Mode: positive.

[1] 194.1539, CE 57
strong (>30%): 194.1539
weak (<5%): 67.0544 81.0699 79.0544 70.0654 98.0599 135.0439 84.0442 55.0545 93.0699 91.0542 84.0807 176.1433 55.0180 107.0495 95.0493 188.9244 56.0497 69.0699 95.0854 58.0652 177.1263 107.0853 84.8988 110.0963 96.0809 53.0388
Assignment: Likely formula C12H19NO ([M+H]+, ion C12H20NO+). Retention time: 11.8 min.
Ranked candidates for C12H19NO [M+H]+: 1-azatricyclo[7.3.1.05,13]tridecan-2-one, O=C1CCC2CCCC3CCCN1C32 (0.15); 4-methyl-9-azatricyclo[7.3.0.03,5]dodecan-8-one, CC1C2CCC(=O)N3CCCC3CC12 (0.06); C=CCC1CCCC(=O)N2CCCC12 (0.05); none of these (0.74)

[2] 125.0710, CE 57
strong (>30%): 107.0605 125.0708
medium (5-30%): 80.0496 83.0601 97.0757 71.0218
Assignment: Likely formula C6H8N2O ([M+H]+, ion C6H9N2O+). Retention time: 11.8 min.

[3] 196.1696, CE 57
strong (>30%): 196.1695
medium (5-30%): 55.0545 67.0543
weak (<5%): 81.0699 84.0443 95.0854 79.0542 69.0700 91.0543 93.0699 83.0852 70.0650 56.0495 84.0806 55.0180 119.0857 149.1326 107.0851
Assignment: Likely formula C12H21NO ([M+H]+, ion C12H22NO+). Retention time: 11.8 min.
Ranked candidates for C12H21NO [M+H]+: 5-[(E)-oct-1-enyl]pyrrolidin-2-one, CCCCCCC=CC1CCC(=O)N1 (0.17); none of these (0.83)

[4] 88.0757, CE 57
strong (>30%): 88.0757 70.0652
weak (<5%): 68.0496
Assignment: Likely formula C4H9NO ([M+H]+, ion C4H10NO+). Retention time: 11.8 min.
Ranked candidates: 2-(1-Aziridinyl)ethanol, OCCN1CC1 as [M+H]+ (0.18); Morpholine, C1COCCN1 as [M+H]+ (0.06); Diethanolamine, OCCNCCO as [M+H-H2O]+ (0.05); pyrrolidin-3-ol, OC1CCNC1 as [M+H]+ (0.04); none of these (0.67)

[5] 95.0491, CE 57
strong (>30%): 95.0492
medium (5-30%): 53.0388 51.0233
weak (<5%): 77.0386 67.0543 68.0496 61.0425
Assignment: Ion formula C6H7O+; adduct and structure open. Retention time: 11.8 min.

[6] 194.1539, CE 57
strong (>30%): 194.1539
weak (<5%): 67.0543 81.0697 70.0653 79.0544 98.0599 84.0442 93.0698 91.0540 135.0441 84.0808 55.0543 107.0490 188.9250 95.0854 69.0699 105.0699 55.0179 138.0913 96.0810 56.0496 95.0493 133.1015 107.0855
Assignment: Likely formula C12H19NO ([M+H]+, ion C12H20NO+). Retention time: 11.8 min.
Ranked candidates for C12H19NO [M+H]+: 1-azatricyclo[7.3.1.05,13]tridecan-2-one, O=C1CCC2CCCC3CCCN1C32 (0.15); 4-methyl-9-azatricyclo[7.3.0.03,5]dodecan-8-one, CC1C2CCC(=O)N3CCCC3CC12 (0.06); C=CCC1CCCC(=O)N2CCCC12 (0.05); none of these (0.74)

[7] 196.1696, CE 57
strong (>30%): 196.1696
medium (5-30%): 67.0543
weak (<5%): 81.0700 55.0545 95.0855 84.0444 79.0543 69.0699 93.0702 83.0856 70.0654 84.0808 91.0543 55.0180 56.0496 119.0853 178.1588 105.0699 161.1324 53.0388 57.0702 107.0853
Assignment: Likely formula C12H21NO ([M+H]+, ion C12H22NO+). Retention time: 11.8 min.
Ranked candidates for C12H21NO [M+H]+: 5-[(E)-oct-1-enyl]pyrrolidin-2-one, CCCCCCC=CC1CCC(=O)N1 (0.17); none of these (0.83)

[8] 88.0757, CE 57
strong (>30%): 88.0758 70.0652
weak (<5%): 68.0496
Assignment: Likely formula C4H9NO ([M+H]+, ion C4H10NO+). Retention time: 11.9 min.
Ranked candidates for C4H9NO [M+H]+: Morpholine, C1COCCN1 (0.22); 2-(1-Aziridinyl)ethanol, OCCN1CC1 (0.06); none of these (0.72)

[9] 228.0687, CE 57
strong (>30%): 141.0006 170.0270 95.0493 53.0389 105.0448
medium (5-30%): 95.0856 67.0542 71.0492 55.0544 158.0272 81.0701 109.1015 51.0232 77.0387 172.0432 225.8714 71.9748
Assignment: Likely formula C10H13NO3S ([M+H]+, ion C10H14NO3S+). Class: Benzene and substituted derivatives. Retention time: 11.9 min.
Ranked candidates for C10H13NO3S [M+H]+: N-(3-oxobutyl)benzenesulfonamide, CC(=O)CCNS(=O)(=O)c1ccccc1 (0.24); none of these (0.76)

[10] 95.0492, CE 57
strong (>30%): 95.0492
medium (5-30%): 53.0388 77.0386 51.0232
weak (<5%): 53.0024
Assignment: Ion formula C6H7O+; adduct and structure open. Possibly formed in the source. Retention time: 11.9 min.

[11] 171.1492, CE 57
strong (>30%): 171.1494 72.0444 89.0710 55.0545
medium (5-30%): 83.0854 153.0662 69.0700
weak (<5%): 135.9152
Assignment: Likely formula C9H18N2O ([M+H]+, ion C9H19N2O+). Retention time: 11.9 min.
Ranked candidates for C9H18N2O [M+H]+: 3-Cyclohexyl-1,1-dimethylurea, CN(C)C(=O)NC1CCCCC1 (0.27); none of these (0.73)

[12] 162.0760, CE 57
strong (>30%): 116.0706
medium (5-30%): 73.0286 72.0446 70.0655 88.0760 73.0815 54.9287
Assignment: Likely formula C6H11NO4 ([M+H]+, ion C6H12NO4+). Class: Carboxylic acids and derivatives. Retention time: 11.9 min.

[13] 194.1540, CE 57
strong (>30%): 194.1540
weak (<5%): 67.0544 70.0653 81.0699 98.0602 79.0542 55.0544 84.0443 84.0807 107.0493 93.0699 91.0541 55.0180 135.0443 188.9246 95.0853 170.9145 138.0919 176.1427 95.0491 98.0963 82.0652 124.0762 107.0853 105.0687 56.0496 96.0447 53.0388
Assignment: Likely formula C12H19NO ([M+H]+, ion C12H20NO+). Retention time: 11.9 min.
Ranked candidates for C12H19NO [M+H]+: 1-azatricyclo[7.3.1.05,13]tridecan-2-one, O=C1CCC2CCCC3CCCN1C32 (0.15); 4-methyl-9-azatricyclo[7.3.0.03,5]dodecan-8-one, CC1C2CCC(=O)N3CCCC3CC12 (0.06); C=CCC1CCCC(=O)N2CCCC12 (0.05); none of these (0.74)

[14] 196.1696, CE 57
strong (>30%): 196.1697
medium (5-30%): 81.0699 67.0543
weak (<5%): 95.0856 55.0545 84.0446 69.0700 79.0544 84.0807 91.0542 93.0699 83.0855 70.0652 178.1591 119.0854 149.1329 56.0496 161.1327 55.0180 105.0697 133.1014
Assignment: Ion formula C12H22NO+; adduct and structure open. Retention time: 11.9 min.

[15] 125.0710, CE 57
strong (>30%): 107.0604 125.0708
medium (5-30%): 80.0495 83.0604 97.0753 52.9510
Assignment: Ion formula C6H9N2O+; adduct and structure open. Retention time: 11.9 min.

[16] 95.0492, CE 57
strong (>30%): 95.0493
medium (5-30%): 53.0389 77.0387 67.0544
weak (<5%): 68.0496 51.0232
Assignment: Likely formula C6H6O ([M+H]+, ion C6H7O+). Retention time: 11.9 min.
Ranked candidates for C6H6O [M+H]+: Phenol, Oc1ccccc1 (0.42); none of these (0.58)

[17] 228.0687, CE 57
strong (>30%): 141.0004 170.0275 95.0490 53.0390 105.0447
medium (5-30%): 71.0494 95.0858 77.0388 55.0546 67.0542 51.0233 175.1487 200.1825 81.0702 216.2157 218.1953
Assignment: Likely formula C10H13NO3S ([M+H]+, ion C10H14NO3S+). Retention time: 12.0 min.
Ranked candidates for C10H13NO3S [M+H]+: N-(3-oxobutyl)benzenesulfonamide, CC(=O)CCNS(=O)(=O)c1ccccc1 (0.24); none of these (0.76)

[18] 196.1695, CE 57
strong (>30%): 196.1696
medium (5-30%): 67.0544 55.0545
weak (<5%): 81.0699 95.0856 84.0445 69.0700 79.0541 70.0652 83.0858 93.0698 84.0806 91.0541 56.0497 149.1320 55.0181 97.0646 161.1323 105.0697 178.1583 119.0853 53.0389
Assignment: Likely formula C12H21NO ([M+H]+, ion C12H22NO+). Retention time: 12.0 min.
Ranked candidates for C12H21NO [M+H]+: 5-[(E)-oct-1-enyl]pyrrolidin-2-one, CCCCCCC=CC1CCC(=O)N1 (0.16); none of these (0.84)

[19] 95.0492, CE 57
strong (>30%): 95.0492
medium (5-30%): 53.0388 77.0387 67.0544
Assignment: Ion formula C6H7O+; adduct and structure open. Possibly formed in the source. Retention time: 12.0 min.

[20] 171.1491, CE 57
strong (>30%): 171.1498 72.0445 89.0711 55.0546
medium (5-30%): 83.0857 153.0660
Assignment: Likely formula C9H18N2O ([M+H]+, ion C9H19N2O+). Retention time: 12.0 min.
Ranked candidates for C9H18N2O [M+H]+: 3-Cyclohexyl-1,1-dimethylurea, CN(C)C(=O)NC1CCCCC1 (0.29); none of these (0.71)

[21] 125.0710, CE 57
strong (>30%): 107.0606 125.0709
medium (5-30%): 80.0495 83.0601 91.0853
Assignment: Likely formula C6H8N2O ([M+H]+, ion C6H9N2O+). Retention time: 12.0 min.

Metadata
MS platform: Thermo Q Exactive HF hybrid Orbitrap
Run type: blank
Dataset: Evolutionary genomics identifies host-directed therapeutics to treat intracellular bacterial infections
